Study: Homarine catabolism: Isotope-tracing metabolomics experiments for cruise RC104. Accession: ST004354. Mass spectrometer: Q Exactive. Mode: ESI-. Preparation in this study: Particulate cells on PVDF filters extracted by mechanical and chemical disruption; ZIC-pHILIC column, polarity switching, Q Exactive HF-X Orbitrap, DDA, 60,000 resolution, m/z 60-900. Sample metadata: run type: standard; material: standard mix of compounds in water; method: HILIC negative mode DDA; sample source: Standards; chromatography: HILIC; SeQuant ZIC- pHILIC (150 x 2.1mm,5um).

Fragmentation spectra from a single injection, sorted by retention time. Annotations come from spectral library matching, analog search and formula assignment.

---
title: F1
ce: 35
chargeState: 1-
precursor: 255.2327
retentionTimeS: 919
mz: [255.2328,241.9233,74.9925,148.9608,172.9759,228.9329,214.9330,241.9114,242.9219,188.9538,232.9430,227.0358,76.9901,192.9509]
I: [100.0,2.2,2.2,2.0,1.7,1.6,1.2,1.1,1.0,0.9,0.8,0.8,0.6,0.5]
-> No confident match or formula.

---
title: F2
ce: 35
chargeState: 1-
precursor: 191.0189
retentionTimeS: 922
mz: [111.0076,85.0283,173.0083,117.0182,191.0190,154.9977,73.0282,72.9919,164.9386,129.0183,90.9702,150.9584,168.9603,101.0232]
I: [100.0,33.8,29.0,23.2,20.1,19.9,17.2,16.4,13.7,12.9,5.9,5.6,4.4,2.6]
annotation: ["C5H3O3- loss of CH4O4","C4H5O2- loss of C2H2O5","C6H5O6- loss of H2O","C4H5O4- (piece *C(CC(=O)O)C(=O)O)","C6H7O7- (precursor)",null,"C3H5O2- loss of C3H2O5","C2HO3- loss of C4H6O4",null,"C5H5O4- loss of CH2O3",null,null,null,"C4H5O3- loss of C2H2O4"]
-> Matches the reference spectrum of Isocitric acid. Formula C6H8O7, ion [M-H]-, structure O=C(O)CC(C(=O)O)C(O)C(=O)O. Belongs to Carboxylic acids and derivatives.

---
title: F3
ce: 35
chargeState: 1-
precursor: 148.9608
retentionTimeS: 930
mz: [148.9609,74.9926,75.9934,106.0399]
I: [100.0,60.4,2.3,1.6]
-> No annotation.

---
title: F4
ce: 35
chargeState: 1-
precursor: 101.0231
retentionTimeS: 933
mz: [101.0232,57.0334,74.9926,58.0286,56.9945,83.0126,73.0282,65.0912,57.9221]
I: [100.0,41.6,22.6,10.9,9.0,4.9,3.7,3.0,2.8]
annotation: ["C4H5O3- (precursor)","C3H5O- loss of CO2",null,null,null,"C4H3O2- loss of H2O","C3H5O2- loss of CO",null,null]
-> Ion formula C4H5O3-; adduct and structure open.

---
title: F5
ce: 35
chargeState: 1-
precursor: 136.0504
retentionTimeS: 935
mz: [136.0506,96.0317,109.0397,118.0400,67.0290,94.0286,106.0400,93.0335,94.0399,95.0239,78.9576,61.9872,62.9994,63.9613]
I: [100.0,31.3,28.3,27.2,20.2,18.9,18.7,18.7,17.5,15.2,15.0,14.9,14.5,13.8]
annotation: ["C6H6N3O- (precursor)","C4H4N2O-•","C5H5N2O- loss of HCN","C6H4N3- loss of H2O","C3H3N2- loss of C3H3NO","C5H4NO- loss of CH2N2","C5H4N3- loss of CH2O",null,"C4H4N3- loss of C2H2O","C4H3N2O- loss of C2H3N",null,null,null,null]
-> Ion formula C6H6N3O-; adduct and structure open.

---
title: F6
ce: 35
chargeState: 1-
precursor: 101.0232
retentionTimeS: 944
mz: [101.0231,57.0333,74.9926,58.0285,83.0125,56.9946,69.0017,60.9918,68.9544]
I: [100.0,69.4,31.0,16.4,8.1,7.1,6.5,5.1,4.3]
annotation: ["C4H5O3- (precursor)","C3H5O- loss of CO2",null,null,"C4H3O2- loss of H2O",null,null,"CHO3- loss of C3H4",null]
-> Ion formula C4H5O3-; adduct and structure open.

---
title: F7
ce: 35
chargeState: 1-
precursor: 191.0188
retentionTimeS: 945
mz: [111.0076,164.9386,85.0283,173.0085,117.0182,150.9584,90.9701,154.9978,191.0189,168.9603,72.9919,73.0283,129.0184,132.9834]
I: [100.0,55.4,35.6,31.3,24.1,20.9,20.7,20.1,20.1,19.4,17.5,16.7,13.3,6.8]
annotation: ["C5H3O3- loss of CH4O4",null,"C4H5O2- loss of C2H2O5","C6H5O6- loss of H2O","C4H5O4- loss of C2H2O3",null,null,null,"C6H7O7- (precursor)",null,"C2HO3- loss of C4H6O4","C3H5O2- loss of C3H2O5","C5H5O4- loss of CH2O3",null]
-> C6H7O7-; most likely C6H8O7 as [M-H]-. No structure assigned.

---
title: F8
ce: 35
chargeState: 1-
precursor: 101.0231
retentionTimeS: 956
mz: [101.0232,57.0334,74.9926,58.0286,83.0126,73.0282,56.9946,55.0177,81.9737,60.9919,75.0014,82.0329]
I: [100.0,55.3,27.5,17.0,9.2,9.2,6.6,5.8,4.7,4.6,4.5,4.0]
annotation: ["C4H5O3- (precursor)","C3H5O- loss of CO2",null,null,"C4H3O2- loss of H2O","C3H5O2- loss of CO",null,"C3H3O- loss of CH2O2",null,"CHO3- loss of C3H4",null,null]
-> Ion formula C4H5O3-; adduct and structure open.

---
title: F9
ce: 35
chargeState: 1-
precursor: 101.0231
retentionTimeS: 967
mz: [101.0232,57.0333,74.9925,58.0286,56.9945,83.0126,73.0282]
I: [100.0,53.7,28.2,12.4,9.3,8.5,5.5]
annotation: ["C4H5O3- (precursor)","C3H5O- loss of CO2",null,null,null,"C4H3O2- loss of H2O","C3H5O2- loss of CO"]
-> Ion formula C4H5O3-; adduct and structure open.

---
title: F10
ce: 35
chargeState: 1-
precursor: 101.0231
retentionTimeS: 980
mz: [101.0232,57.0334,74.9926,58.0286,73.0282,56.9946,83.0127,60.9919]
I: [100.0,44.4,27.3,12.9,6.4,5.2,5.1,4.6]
annotation: ["C4H5O3- (precursor)","C3H5O- loss of CO2",null,null,"C3H5O2- loss of CO",null,"C4H3O2- loss of H2O","CHO3- loss of C3H4"]
-> Ion formula C4H5O3-; adduct and structure open.

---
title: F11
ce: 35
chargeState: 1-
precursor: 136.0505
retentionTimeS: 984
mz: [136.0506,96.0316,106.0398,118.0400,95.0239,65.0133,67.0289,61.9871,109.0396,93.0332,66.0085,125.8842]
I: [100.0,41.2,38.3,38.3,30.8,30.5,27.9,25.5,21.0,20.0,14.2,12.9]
annotation: ["C6H6N3O- (precursor)","C4H4N2O-•","C5H4N3- loss of CH2O","C6H4N3- loss of H2O","C4H3N2O- loss of C2H3N","C3HN2- loss of C3H5NO","C3H3N2- loss of C3H3NO",null,"C5H5N2O- loss of HCN",null,null,null]
-> Ion formula C6H6N3O-; adduct and structure open.

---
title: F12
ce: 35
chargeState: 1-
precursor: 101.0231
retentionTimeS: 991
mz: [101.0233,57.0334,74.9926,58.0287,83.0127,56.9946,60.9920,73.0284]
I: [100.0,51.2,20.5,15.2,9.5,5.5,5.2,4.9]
annotation: ["C4H5O3- (precursor)","C3H5O- loss of CO2",null,null,"C4H3O2- loss of H2O",null,"CHO3- loss of C3H4","C3H5O2- loss of CO"]
-> Ion formula C4H5O3-; adduct and structure open.

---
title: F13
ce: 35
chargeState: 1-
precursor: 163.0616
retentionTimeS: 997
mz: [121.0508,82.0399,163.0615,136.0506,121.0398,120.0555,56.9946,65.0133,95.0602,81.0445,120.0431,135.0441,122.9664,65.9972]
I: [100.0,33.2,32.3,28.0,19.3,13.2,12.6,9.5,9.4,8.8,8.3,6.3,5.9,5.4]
annotation: ["C5H5N4- loss of C2H2O","C3H4N3- loss of C4H3NO","C7H7N4O- (precursor)","C6H6N3O- loss of HCN","C6H5N2O- loss of CH2N2","C6H6N3- loss of HNCO",null,"C3HN2- loss of C4H6N2O","C5H7N2- loss of C2N2O","C4H5N2- loss of C3H2N2O",null,null,null,"C3NO- loss of C4H7N3"]
-> Ion formula probably C7H7N4O-. This ion alone may not settle the call.

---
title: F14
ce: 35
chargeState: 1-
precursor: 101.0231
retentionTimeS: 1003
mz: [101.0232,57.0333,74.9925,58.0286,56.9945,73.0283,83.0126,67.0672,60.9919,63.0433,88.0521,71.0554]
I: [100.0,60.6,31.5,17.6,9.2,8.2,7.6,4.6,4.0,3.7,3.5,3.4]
annotation: ["C4H5O3- (precursor)","C3H5O- loss of CO2",null,null,null,"C3H5O2- loss of CO","C4H3O2- loss of H2O",null,"CHO3- loss of C3H4",null,null,null]
-> Ion formula C4H5O3-; adduct and structure open.

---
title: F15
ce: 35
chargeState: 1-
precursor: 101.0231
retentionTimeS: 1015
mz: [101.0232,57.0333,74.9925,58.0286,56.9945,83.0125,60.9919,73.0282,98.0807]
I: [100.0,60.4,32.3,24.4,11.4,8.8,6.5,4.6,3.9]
annotation: ["C4H5O3- (precursor)","C3H5O- loss of CO2",null,null,null,"C4H3O2- loss of H2O","CHO3- loss of C3H4","C3H5O2- loss of CO",null]
-> Ion formula C4H5O3-; adduct and structure open.

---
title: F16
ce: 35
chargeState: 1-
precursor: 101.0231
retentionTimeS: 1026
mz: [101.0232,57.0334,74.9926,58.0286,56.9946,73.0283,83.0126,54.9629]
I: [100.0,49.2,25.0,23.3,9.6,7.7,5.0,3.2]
annotation: ["C4H5O3- (precursor)","C3H5O- loss of CO2",null,null,null,"C3H5O2- loss of CO","C4H3O2- loss of H2O",null]
-> Ion formula C4H5O3-; adduct and structure open.

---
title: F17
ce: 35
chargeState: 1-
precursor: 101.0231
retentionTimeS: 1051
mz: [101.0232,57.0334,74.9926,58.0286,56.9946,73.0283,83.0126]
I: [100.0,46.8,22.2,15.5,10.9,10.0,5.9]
annotation: ["C4H5O3- (precursor)","C3H5O- loss of CO2",null,null,null,"C3H5O2- loss of CO","C4H3O2- loss of H2O"]
-> Ion formula C4H5O3-; adduct and structure open.

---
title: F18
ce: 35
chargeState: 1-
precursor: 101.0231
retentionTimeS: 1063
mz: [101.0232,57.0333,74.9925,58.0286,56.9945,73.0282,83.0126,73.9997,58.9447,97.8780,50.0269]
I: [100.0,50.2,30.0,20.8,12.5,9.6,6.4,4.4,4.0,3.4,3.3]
annotation: ["C4H5O3- (precursor)","C3H5O- loss of CO2",null,null,null,"C3H5O2- loss of CO","C4H3O2- loss of H2O",null,null,null,null]
-> Ion formula C4H5O3-; adduct and structure open.

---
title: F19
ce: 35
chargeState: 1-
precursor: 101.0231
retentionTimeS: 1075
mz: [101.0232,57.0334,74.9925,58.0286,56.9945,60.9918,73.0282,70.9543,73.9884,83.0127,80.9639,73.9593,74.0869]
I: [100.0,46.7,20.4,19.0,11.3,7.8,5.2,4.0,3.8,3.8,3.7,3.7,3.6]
annotation: ["C4H5O3- (precursor)","C3H5O- loss of CO2",null,null,null,"CHO3- loss of C3H4","C3H5O2- loss of CO",null,null,"C4H3O2- loss of H2O",null,null,null]
-> Ion formula C4H5O3-; adduct and structure open.

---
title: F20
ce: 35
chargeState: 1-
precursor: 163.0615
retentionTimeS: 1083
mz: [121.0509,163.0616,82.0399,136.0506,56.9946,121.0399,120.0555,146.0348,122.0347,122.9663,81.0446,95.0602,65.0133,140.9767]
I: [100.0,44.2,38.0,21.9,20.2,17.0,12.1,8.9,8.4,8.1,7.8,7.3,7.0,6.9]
annotation: ["C5H5N4- loss of C2H2O","C7H7N4O- (precursor)","C3H4N3- loss of C4H3NO","C6H6N3O- loss of HCN",null,"C6H5N2O- loss of CH2N2","C6H6N3- loss of HNCO","C7H4N3O- loss of NH3","C5H4N3O- loss of C2H3N",null,"C4H5N2- loss of C3H2N2O","C5H7N2- loss of C2N2O","C3HN2- loss of C4H6N2O",null]
-> Ion formula probably C7H7N4O-. This ion alone may not settle the call.

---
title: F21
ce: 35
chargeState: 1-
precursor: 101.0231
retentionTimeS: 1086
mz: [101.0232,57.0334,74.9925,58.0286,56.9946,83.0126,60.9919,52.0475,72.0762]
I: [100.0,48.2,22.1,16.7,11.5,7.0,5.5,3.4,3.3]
annotation: ["C4H5O3- (precursor)","C3H5O- loss of CO2",null,null,null,"C4H3O2- loss of H2O","CHO3- loss of C3H4",null,null]
-> Ion formula C4H5O3-; adduct and structure open.

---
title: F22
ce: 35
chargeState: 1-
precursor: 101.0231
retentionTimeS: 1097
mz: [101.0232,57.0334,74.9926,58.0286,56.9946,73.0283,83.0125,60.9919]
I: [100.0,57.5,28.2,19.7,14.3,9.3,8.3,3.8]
annotation: ["C4H5O3- (precursor)","C3H5O- loss of CO2",null,null,null,"C3H5O2- loss of CO","C4H3O2- loss of H2O","CHO3- loss of C3H4"]
-> Ion formula C4H5O3-; adduct and structure open.

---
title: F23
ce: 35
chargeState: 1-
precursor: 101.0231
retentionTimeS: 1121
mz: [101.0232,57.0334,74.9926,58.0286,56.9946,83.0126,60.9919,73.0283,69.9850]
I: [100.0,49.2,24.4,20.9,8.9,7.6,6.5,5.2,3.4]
annotation: ["C4H5O3- (precursor)","C3H5O- loss of CO2",null,null,null,"C4H3O2- loss of H2O","CHO3- loss of C3H4","C3H5O2- loss of CO",null]
-> Ion formula C4H5O3-; adduct and structure open.

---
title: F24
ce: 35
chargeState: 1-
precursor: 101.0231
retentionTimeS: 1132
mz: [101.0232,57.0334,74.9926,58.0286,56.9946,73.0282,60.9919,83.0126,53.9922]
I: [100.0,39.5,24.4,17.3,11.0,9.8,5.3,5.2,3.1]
annotation: ["C4H5O3- (precursor)","C3H5O- loss of CO2",null,null,null,"C3H5O2- loss of CO","CHO3- loss of C3H4","C4H3O2- loss of H2O",null]
-> Ion formula C4H5O3-; adduct and structure open.

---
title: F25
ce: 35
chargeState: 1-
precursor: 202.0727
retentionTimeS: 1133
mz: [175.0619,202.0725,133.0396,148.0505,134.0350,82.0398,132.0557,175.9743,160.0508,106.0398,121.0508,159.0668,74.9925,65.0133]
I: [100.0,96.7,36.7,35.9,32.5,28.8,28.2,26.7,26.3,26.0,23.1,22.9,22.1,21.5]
annotation: ["C8H7N4O- loss of HCN","C9H8N5O- (precursor)","C7H5N2O- loss of C2H3N3","C7H6N3O- loss of C2H2N2","C6H4N3O- loss of C3H4N2","C3H4N3- loss of C6H4N2O","C7H6N3- loss of C2H2N2O",null,"C8H6N3O- loss of CH2N2","C5H4N3- loss of C4H4N2O","C5H5N4- loss of C4H3NO","C8H7N4- loss of HNCO",null,"C3HN2- loss of C6H7N3O"]
-> C9H8N5O-; most likely C9H9N5O as [M-H]-. No structure assigned.

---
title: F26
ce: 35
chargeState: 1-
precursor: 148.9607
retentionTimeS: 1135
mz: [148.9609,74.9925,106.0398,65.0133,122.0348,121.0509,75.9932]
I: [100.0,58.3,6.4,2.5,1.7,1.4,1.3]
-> Not annotated.

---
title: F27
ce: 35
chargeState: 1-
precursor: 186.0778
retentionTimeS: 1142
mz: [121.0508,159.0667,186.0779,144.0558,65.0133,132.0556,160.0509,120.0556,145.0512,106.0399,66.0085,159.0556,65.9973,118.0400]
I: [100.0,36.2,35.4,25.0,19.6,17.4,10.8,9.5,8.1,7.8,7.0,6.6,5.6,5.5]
annotation: ["C5H5N4- loss of C4H3N","C8H7N4- loss of HCN","C9H8N5- (precursor)","C8H6N3- loss of CH2N2","C3HN2- loss of C6H7N3","C7H6N3- loss of C2H2N2",null,"C6H6N3- loss of C3H2N2","C7H5N4- loss of C2H3N","C5H4N3- loss of C4H4N2",null,null,null,"C6H4N3- loss of C3H4N2"]
-> C9H8N5-; most likely C9H9N5 as [M-H]-. No structure assigned.

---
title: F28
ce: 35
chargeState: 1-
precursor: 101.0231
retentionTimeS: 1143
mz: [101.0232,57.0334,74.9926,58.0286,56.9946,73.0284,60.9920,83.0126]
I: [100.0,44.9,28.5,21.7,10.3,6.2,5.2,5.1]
annotation: ["C4H5O3- (precursor)","C3H5O- loss of CO2",null,null,null,"C3H5O2- loss of CO","CHO3- loss of C3H4","C4H3O2- loss of H2O"]
-> Ion formula C4H5O3-; adduct and structure open.

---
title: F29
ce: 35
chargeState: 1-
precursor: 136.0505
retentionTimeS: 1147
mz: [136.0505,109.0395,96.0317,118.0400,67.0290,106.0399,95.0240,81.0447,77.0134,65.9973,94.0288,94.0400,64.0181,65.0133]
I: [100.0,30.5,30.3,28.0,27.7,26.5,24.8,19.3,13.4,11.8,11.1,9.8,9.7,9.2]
annotation: ["C6H6N3O- (precursor)","C5H5N2O- loss of HCN","C4H4N2O-•","C6H4N3- loss of H2O","C3H3N2- loss of C3H3NO","C5H4N3- loss of CH2O","C4H3N2O- loss of C2H3N","C4H5N2- loss of C2HNO","C4HN2- loss of C2H5NO","C3NO- loss of C3H6N2","C5H4NO- loss of CH2N2","C4H4N3- loss of C2H2O","C4H2N- loss of C2H4N2O","C3HN2- loss of C3H5NO"]
-> Ion formula C6H6N3O-; adduct and structure open.

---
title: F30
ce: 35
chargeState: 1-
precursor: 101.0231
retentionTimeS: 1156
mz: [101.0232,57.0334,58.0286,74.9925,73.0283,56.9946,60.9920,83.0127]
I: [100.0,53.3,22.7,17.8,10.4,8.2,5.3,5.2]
annotation: ["C4H5O3- (precursor)","C3H5O- loss of CO2",null,null,"C3H5O2- loss of CO",null,"CHO3- loss of C3H4","C4H3O2- loss of H2O"]
-> Ion formula C4H5O3-; adduct and structure open.
